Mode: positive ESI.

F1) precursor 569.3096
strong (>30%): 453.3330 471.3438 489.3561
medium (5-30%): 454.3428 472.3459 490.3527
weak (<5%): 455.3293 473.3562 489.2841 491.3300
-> Ion C28H50NaO8S+, likely [M+Na]+ of C28H50O8S; structure open. Class: Steroids and steroid derivatives. (p = 0.94). Retention time: 5.2 min.
Peak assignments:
- m/z 489.3561 C28H50NaO5+ loss of SO3
- m/z 473.3562 C28H50NaO4+ loss of O4S
- m/z 471.3438 C28H48NaO4+ loss of H2O4S
- m/z 453.3330 C25H50NaO3S+

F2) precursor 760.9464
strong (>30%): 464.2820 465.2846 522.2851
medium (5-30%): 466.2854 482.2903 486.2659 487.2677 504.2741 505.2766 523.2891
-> Not annotated. Retention time: 4.6 min.

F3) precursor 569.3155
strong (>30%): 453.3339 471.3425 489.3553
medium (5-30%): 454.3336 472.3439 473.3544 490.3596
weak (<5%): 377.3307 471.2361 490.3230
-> Ion C28H50NaO8S+, likely [M+Na]+ of C28H50O8S; structure open. Class: Steroids and steroid derivatives. (p = 0.95). Retention time: 5.1 min.
Peak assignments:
- m/z 489.3553 C28H50NaO5+ loss of SO3
- m/z 471.3425 C28H48NaO4+ loss of H2O4S
- m/z 453.3339 C25H50NaO3S+

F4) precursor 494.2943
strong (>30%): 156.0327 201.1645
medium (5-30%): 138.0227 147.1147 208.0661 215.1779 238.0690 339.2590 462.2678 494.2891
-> Ion formula C27H44NO5S+; adduct and structure open. Class: Steroids and steroid derivatives. (p = 0.97). Retention time: 4.5 min.
Peak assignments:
- m/z 494.2891 C27H44NO5S+ (precursor)
- m/z 462.2678 C26H40NO4S+ loss of CH4O
- m/z 215.1779 C16H23+
- m/z 201.1645 C15H21+
- m/z 156.0327 C3H10NO4S+
- m/z 138.0227 C3H8NO3S+

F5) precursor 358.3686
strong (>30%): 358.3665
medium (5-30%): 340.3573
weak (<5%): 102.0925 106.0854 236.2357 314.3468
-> Ion formula C22H48NO2+; adduct and structure open. (p = 1.00). Retention time: 6.1 min.
Peak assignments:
- m/z 358.3665 C22H48NO2+ (precursor)
- m/z 340.3573 C22H46NO+ loss of H2O

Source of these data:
Source given for the study: animalia
MS platform: maXis
Preparation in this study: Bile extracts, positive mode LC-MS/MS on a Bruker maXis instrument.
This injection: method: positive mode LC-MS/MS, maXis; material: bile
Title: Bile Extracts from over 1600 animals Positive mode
Keywords: Bile Acids, Animals, Bile Salts
Accession: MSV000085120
